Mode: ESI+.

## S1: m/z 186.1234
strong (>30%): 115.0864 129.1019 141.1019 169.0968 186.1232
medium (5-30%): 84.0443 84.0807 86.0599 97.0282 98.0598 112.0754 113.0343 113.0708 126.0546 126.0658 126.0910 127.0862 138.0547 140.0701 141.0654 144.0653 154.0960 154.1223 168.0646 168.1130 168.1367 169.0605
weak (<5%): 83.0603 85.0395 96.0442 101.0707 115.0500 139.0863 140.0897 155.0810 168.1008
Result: Composition C8H16N3O2+; not identified further. (p = 0.97). Observed at 23 s.
Annotated peaks: 83.0603 C4H7N2+ | 84.0443 C4H6NO+ | 84.0807 C5H10N+ | 85.0395 C3H5N2O+ | 86.0599 C4H8NO+ | 96.0442 C5H6NO+ | 97.0282 C5H5O2+ | 98.0598 C5H8NO+ | 101.0707 C4H9N2O+ | 112.0754 C6H10NO+ | 113.0343 C4H5N2O2+ | 113.0708 C5H9N2O+ | 115.0500 C4H7N2O2+ | 115.0864 C5H11N2O+ | 126.0546 C6H8NO2+ | 126.0658 C5H8N3O+ | 126.0910 C7H12NO+ | 127.0862 C6H11N2O+ | 129.1019 C6H13N2O+ | 139.0863 C7H11N2O+ | 140.0701 C7H10NO2+ | 141.0654 C6H9N2O2+ | 141.1019 C7H13N2O+ | 155.0810 C7H11N2O2+ | 168.1130 C8H14N3O+ | 169.0968 C8H13N2O2+ | 186.1232 C8H16N3O2+ (precursor)

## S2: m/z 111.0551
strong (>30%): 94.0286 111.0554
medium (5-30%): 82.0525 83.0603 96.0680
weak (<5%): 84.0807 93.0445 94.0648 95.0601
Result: C5H7N2O+; most likely C5H6N2O as [M+H]+. No structure assigned. (p = 0.93). Observed at 29 s.
Annotated peaks: 83.0603 C4H7N2+ | 94.0286 C5H4NO+ | 111.0554 C5H7N2O+ (precursor)
Structure candidates for C5H6N2O [M+H]+, most likely first: 2-amino-3-hydroxypyridine, Nc1ncccc1O 17% | something else 83%

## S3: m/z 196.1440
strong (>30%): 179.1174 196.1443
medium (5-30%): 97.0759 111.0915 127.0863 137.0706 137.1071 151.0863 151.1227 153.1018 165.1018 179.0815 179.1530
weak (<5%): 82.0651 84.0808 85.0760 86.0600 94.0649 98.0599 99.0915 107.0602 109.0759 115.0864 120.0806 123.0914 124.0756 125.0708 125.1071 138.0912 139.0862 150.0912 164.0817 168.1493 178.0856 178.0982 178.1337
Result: Composition C10H18N3O+; not identified further. (p = 0.95). Observed at 28 s.
Annotated peaks: 82.0651 C5H8N+ | 84.0808 C5H10N+ | 86.0600 C4H8NO+ | 97.0759 C5H9N2+ | 98.0599 C5H8NO+ | 99.0915 C5H11N2+ | 107.0602 C6H7N2+ | 109.0759 C6H9N2+ | 111.0915 C6H11N2+ | 115.0864 C5H11N2O+ | 120.0806 C8H10N+ | 123.0914 C7H11N2+ | 124.0756 C7H10NO+ | 125.0708 C6H9N2O+ | 125.1071 C7H13N2+ | 127.0863 C6H11N2O+ | 137.0706 C7H9N2O+ | 137.1071 C8H13N2+ | 138.0912 C8H12NO+ | 139.0862 C7H11N2O+ | 150.0912 C9H12NO+ | 151.0863 C8H11N2O+ | 151.1227 C9H15N2+ | 153.1018 C8H13N2O+ | 165.1018 C9H13N2O+ | 168.1493 C9H18N3+ | 178.1337 C10H16N3+ | 179.1174 C10H15N2O+ | 196.1443 C10H18N3O+ (precursor)

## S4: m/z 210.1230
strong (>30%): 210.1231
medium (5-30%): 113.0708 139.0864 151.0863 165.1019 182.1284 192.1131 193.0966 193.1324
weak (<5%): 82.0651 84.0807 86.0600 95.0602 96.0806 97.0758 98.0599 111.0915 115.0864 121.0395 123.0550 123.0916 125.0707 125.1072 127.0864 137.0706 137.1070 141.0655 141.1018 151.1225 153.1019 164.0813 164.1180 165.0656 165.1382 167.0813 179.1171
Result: Composition C10H16N3O2+; not identified further. (p = 0.97). Observed at 23 s.
Annotated peaks: 82.0651 C5H8N+ | 84.0807 C5H10N+ | 86.0600 C4H8NO+ | 95.0602 C5H7N2+ | 96.0806 C6H10N+ | 97.0758 C5H9N2+ | 98.0599 C5H8NO+ | 111.0915 C6H11N2+ | 113.0708 C5H9N2O+ | 115.0864 C5H11N2O+ | 121.0395 C6H5N2O+ | 123.0550 C6H7N2O+ | 123.0916 C7H11N2+ | 125.0707 C6H9N2O+ | 125.1072 C7H13N2+ | 127.0864 C6H11N2O+ | 137.0706 C7H9N2O+ | 137.1070 C8H13N2+ | 139.0864 C7H11N2O+ | 141.0655 C6H9N2O2+ | 141.1018 C7H13N2O+ | 151.0863 C8H11N2O+ | 151.1225 C9H15N2+ | 153.1019 C8H13N2O+ | 164.0813 C8H10N3O+ | 164.1180 C9H14N3+ | 165.0656 C8H9N2O2+ | 165.1019 C9H13N2O+ | 167.0813 C8H11N2O2+ | 182.1284 C9H16N3O+ | 192.1131 C10H14N3O+ | 193.0966 C10H13N2O2+ | 210.1231 C10H16N3O2+ (precursor)

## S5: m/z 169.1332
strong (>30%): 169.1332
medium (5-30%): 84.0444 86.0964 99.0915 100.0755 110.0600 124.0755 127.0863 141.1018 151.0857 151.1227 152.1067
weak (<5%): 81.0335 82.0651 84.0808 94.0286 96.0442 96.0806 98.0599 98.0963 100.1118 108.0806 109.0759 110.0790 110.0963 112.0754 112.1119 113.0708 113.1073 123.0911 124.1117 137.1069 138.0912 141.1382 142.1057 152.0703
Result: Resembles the [M+H]+ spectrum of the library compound (CC=CC(=O)NCCCCCN, m/z 171.1492); the precursor differs by -H2. So [M+H]+ of C9H16N2O. The link is tentative. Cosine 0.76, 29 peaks. Observed at 51 s.
Annotated peaks: 81.0335 C5H5O+ | 82.0651 C5H8N+ | 84.0444 C4H6NO+ | 84.0808 C5H10N+ | 86.0964 C5H12N+ | 96.0442 C5H6NO+ | 96.0806 C6H10N+ | 98.0599 C5H8NO+ | 98.0963 C6H12N+ | 100.0755 C5H10NO+ | 100.1118 C6H14N+ | 110.0600 C6H8NO+ | 112.0754 C6H10NO+ | 113.0708 C5H9N2O+ | 113.1073 C6H13N2+ | 123.0911 C7H11N2+ | 124.0755 C7H10NO+ | 124.1117 C8H14N+ | 127.0863 C6H11N2O+ | 141.1018 C7H13N2O+ | 151.1227 C9H15N2+ | 152.1067 C9H14NO+ | 169.1332 C9H17N2O+ (precursor)

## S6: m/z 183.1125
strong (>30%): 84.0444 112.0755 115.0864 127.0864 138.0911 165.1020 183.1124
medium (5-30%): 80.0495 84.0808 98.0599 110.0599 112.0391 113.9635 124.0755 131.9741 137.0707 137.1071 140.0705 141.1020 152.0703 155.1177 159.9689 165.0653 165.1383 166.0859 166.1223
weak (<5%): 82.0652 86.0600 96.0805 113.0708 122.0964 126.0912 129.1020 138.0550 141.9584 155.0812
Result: Composition C9H15N2O2+; not identified further. (p = 0.97). Observed at 51 s.
Annotated peaks: 80.0495 C5H6N+ | 82.0652 C5H8N+ | 84.0444 C4H6NO+ | 84.0808 C5H10N+ | 86.0600 C4H8NO+ | 96.0805 C6H10N+ | 98.0599 C5H8NO+ | 110.0599 C6H8NO+ | 112.0391 C5H6NO2+ | 112.0755 C6H10NO+ | 113.0708 C5H9N2O+ | 115.0864 C5H11N2O+ | 122.0964 C8H12N+ | 124.0755 C7H10NO+ | 126.0912 C7H12NO+ | 127.0864 C6H11N2O+ | 129.1020 C6H13N2O+ | 137.0707 C7H9N2O+ | 137.1071 C8H13N2+ | 138.0550 C7H8NO2+ | 138.0911 C8H12NO+ | 140.0705 C7H10NO2+ | 141.1020 C7H13N2O+ | 152.0703 C8H10NO2+ | 155.0812 C7H11N2O2+ | 155.1177 C8H15N2O+ | 165.1020 C9H13N2O+ | 166.0859 C9H12NO2+ | 183.1124 C9H15N2O2+ (precursor)

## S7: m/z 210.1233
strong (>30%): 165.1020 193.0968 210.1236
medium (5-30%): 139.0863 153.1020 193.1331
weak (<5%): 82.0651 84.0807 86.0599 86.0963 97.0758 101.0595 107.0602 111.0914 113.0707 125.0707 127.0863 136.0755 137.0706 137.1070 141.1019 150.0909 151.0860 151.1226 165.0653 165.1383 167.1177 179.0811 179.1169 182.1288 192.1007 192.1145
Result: Composition C10H16N3O2+; not identified further. (p = 0.99). Observed at 61 s.
Annotated peaks: 84.0807 C5H10N+ | 86.0963 C5H12N+ | 97.0758 C5H9N2+ | 107.0602 C6H7N2+ | 125.0707 C6H9N2O+ | 127.0863 C6H11N2O+ | 136.0755 C8H10NO+ | 137.0706 C7H9N2O+ | 137.1070 C8H13N2+ | 139.0863 C7H11N2O+ | 141.1019 C7H13N2O+ | 151.0860 C8H11N2O+ | 151.1226 C9H15N2+ | 153.1020 C8H13N2O+ | 165.0653 C8H9N2O2+ | 165.1020 C9H13N2O+ | 167.1177 C9H15N2O+ | 179.0811 C9H11N2O2+ | 193.0968 C10H13N2O2+ | 210.1236 C10H16N3O2+ (precursor)

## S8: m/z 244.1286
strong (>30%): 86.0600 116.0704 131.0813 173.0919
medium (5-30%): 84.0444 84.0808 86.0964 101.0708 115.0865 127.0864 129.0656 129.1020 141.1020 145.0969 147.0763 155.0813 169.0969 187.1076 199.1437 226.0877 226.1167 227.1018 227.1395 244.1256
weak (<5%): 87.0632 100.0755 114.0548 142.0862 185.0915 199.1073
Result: Composition C10H18N3O4+; not identified further. (p = 1.00). Observed at 23 s.
Annotated peaks: 84.0444 C4H6NO+ | 84.0808 C5H10N+ | 86.0600 C4H8NO+ | 86.0964 C5H12N+ | 100.0755 C5H10NO+ | 101.0708 C4H9N2O+ | 115.0865 C5H11N2O+ | 116.0704 C5H10NO2+ | 127.0864 C6H11N2O+ | 129.0656 C5H9N2O2+ | 129.1020 C6H13N2O+ | 131.0813 C5H11N2O2+ | 141.1020 C7H13N2O+ | 142.0862 C7H12NO2+ | 145.0969 C6H13N2O2+ | 147.0763 C5H11N2O3+ | 155.0813 C7H11N2O2+ | 169.0969 C8H13N2O2+ | 173.0919 C7H13N2O3+ | 187.1076 C8H15N2O3+ | 227.1018 C10H15N2O4+

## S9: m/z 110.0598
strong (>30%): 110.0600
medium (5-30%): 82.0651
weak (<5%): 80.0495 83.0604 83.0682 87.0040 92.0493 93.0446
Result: Composition C6H8NO+; not identified further. Possibly formed in the source. (p = 1.00). Observed at 26 s.
Annotated peaks: 80.0495 C5H6N+ | 82.0651 C5H8N+ | 92.0493 C6H6N+ | 110.0600 C6H8NO+ (precursor)

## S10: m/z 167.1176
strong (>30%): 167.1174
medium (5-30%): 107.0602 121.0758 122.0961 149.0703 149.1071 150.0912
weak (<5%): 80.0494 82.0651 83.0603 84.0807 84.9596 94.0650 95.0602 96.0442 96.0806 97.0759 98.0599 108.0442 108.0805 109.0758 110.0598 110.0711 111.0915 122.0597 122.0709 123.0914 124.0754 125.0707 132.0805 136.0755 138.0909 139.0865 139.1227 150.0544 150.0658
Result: C9H15N2O+; most likely C9H14N2O as [M+H]+. No structure assigned. (p = 0.80). Observed at 22 s.
Annotated peaks: 82.0651 C5H8N+ | 84.0807 C5H10N+ | 94.0650 C6H8N+ | 95.0602 C5H7N2+ | 96.0806 C6H10N+ | 97.0759 C5H9N2+ | 107.0602 C6H7N2+ | 108.0442 C6H6NO+ | 108.0805 C7H10N+ | 109.0758 C6H9N2+ | 111.0915 C6H11N2+ | 121.0758 C7H9N2+ | 122.0597 C7H8NO+ | 122.0961 C8H12N+ | 123.0914 C7H11N2+ | 124.0754 C7H10NO+ | 125.0707 C6H9N2O+ | 132.0805 C9H10N+ | 136.0755 C8H10NO+ | 138.0909 C8H12NO+ | 139.0865 C7H11N2O+ | 139.1227 C8H15N2+ | 149.1071 C9H13N2+ | 150.0912 C9H12NO+ | 167.1174 C9H15N2O+ (precursor)

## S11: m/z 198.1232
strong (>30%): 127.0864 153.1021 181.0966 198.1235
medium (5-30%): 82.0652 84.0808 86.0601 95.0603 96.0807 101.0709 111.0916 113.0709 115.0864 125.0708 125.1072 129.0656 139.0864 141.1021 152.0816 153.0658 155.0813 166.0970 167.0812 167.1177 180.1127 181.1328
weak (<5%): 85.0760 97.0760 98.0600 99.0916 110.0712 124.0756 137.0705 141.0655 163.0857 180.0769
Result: Composition C9H16N3O2+; not identified further. (p = 0.99). Observed at 23 s.
Annotated peaks: 82.0652 C5H8N+ | 84.0808 C5H10N+ | 85.0760 C4H9N2+ | 86.0601 C4H8NO+ | 95.0603 C5H7N2+ | 96.0807 C6H10N+ | 97.0760 C5H9N2+ | 98.0600 C5H8NO+ | 99.0916 C5H11N2+ | 101.0709 C4H9N2O+ | 110.0712 C5H8N3+ | 111.0916 C6H11N2+ | 113.0709 C5H9N2O+ | 115.0864 C5H11N2O+ | 124.0756 C7H10NO+ | 125.0708 C6H9N2O+ | 125.1072 C7H13N2+ | 127.0864 C6H11N2O+ | 129.0656 C5H9N2O2+ | 137.0705 C7H9N2O+ | 139.0864 C7H11N2O+ | 141.0655 C6H9N2O2+ | 141.1021 C7H13N2O+ | 152.0816 C7H10N3O+ | 153.0658 C7H9N2O2+ | 153.1021 C8H13N2O+ | 155.0813 C7H11N2O2+ | 166.0970 C8H12N3O+ | 167.0812 C8H11N2O2+ | 180.1127 C9H14N3O+ | 181.0966 C9H13N2O2+ | 198.1235 C9H16N3O2+ (precursor)

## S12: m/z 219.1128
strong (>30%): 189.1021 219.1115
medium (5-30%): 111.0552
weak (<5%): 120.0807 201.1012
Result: C12H15N2O2+; most likely C12H14N2O2 as [M+H]+. No structure assigned. (p = 0.81). Observed at 81 s.
Annotated peaks: 111.0552 C5H7N2O+ | 189.1021 C11H13N2O+ | 201.1012 C12H13N2O+ | 219.1115 C12H15N2O2+ (precursor)

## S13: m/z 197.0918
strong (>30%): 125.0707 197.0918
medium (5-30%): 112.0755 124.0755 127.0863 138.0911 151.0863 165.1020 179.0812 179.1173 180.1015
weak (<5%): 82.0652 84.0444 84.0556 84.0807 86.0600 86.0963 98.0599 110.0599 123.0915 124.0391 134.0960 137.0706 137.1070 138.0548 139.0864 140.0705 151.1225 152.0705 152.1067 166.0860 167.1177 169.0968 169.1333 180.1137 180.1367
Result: Composition C9H13N2O3+; not identified further. (p = 0.99). Observed at 59 s.
Annotated peaks: 82.0652 C5H8N+ | 84.0444 C4H6NO+ | 84.0807 C5H10N+ | 86.0600 C4H8NO+ | 98.0599 C5H8NO+ | 110.0599 C6H8NO+ | 112.0755 C6H10NO+ | 123.0915 C7H11N2+ | 124.0391 C6H6NO2+ | 124.0755 C7H10NO+ | 125.0707 C6H9N2O+ | 127.0863 C6H11N2O+ | 137.0706 C7H9N2O+ | 138.0548 C7H8NO2+ | 138.0911 C8H12NO+ | 139.0864 C7H11N2O+ | 140.0705 C7H10NO2+ | 151.0863 C8H11N2O+ | 152.0705 C8H10NO2+ | 169.0968 C8H13N2O2+ | 179.0812 C9H11N2O2+ | 197.0918 C9H13N2O3+ (precursor)

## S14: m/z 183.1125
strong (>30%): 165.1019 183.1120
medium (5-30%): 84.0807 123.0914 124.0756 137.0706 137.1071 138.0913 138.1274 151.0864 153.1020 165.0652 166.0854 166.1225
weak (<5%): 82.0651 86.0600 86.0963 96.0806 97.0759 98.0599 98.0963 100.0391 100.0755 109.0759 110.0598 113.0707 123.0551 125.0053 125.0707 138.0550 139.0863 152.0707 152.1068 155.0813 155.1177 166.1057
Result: C9H15N2O2+; most likely C9H14N2O2 as [M+H]+. No structure assigned. (p = 0.82). Observed at 29 s.
Annotated peaks: 82.0651 C5H8N+ | 84.0807 C5H10N+ | 86.0600 C4H8NO+ | 86.0963 C5H12N+ | 96.0806 C6H10N+ | 97.0759 C5H9N2+ | 98.0599 C5H8NO+ | 98.0963 C6H12N+ | 100.0391 C4H6NO2+ | 100.0755 C5H10NO+ | 109.0759 C6H9N2+ | 110.0598 C6H8NO+ | 113.0707 C5H9N2O+ | 123.0551 C6H7N2O+ | 123.0914 C7H11N2+ | 124.0756 C7H10NO+ | 125.0707 C6H9N2O+ | 137.0706 C7H9N2O+ | 137.1071 C8H13N2+ | 138.0550 C7H8NO2+ | 138.0913 C8H12NO+ | 139.0863 C7H11N2O+ | 151.0864 C8H11N2O+ | 152.0707 C8H10NO2+ | 153.1020 C8H13N2O+ | 155.0813 C7H11N2O2+ | 155.1177 C8H15N2O+ | 165.1019 C9H13N2O+ | 166.0854 C9H12NO2+ | 183.1120 C9H15N2O2+ (precursor)

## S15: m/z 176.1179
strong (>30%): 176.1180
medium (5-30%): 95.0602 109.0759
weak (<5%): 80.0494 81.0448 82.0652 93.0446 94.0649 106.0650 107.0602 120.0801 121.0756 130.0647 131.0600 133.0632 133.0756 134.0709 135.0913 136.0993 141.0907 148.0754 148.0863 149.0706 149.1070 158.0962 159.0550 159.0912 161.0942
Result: Composition C10H14N3+; not identified further. (p = 0.98). Observed at 66 s.
Annotated peaks: 80.0494 C5H6N+ | 81.0448 C4H5N2+ | 82.0652 C5H8N+ | 93.0446 C5H5N2+ | 94.0649 C6H8N+ | 95.0602 C5H7N2+ | 106.0650 C7H8N+ | 107.0602 C6H7N2+ | 109.0759 C6H9N2+ | 120.0801 C8H10N+ | 121.0756 C7H9N2+ | 130.0647 C9H8N+ | 131.0600 C8H7N2+ | 133.0632 C7H7N3+• | 133.0756 C8H9N2+ | 134.0709 C7H8N3+ | 135.0913 C8H11N2+ | 148.0863 C8H10N3+ | 149.1070 C9H13N2+ | 159.0912 C10H11N2+ | 176.1180 C10H14N3+ (precursor)

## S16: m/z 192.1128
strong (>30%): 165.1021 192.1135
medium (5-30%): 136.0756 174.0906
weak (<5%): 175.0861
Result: Composition C10H14N3O+; not identified further. (p = 0.98). Observed at 41 s.
Annotated peaks: 136.0756 C8H10NO+ | 165.1021 C9H13N2O+ | 175.0861 C10H11N2O+ | 192.1135 C10H14N3O+ (precursor)

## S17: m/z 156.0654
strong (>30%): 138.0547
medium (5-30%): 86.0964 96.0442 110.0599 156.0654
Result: C7H10NO3+; most likely C7H9NO3 as [M+H]+. No structure assigned. (p = 0.96). Observed at 91 s.
Annotated peaks: 96.0442 C5H6NO+ | 110.0599 C6H8NO+ | 138.0547 C7H8NO2+ | 156.0654 C7H10NO3+ (precursor)
Structure candidates for C7H9NO3 [M+H]+, most likely first: 3-(5-oxo-1,2-dihydropyrrol-4-yl)propanoic acid, O=C(O)CCC1=CCNC1=O 21% | 3-(5-methyl-1,3-oxazol-4-yl)propanoic acid, Cc1ocnc1CCC(=O)O 5% | something else 74%

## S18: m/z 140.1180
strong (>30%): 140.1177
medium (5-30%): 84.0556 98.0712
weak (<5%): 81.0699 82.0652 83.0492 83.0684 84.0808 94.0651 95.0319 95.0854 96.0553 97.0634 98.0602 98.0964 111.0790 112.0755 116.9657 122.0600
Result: C7H14N3+; most likely C7H13N3 as [M+H]+. No structure assigned. (p = 0.96). Observed at 88 s.
Annotated peaks: 81.0699 C6H9+ | 82.0652 C5H8N+ | 84.0556 C3H6N3+ | 84.0808 C5H10N+ | 94.0651 C6H8N+ | 96.0553 C4H6N3+ | 98.0712 C4H8N3+ | 98.0964 C6H12N+ | 140.1177 C7H14N3+ (precursor)

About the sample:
Source: Homo sapiens
Mass spectrometer: Q Exactive
Extract: methanol-water (1:1)
Method: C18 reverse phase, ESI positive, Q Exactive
Material: tooth powder
Clinical group: no disease reported
Data set: phase2 1000 teeth
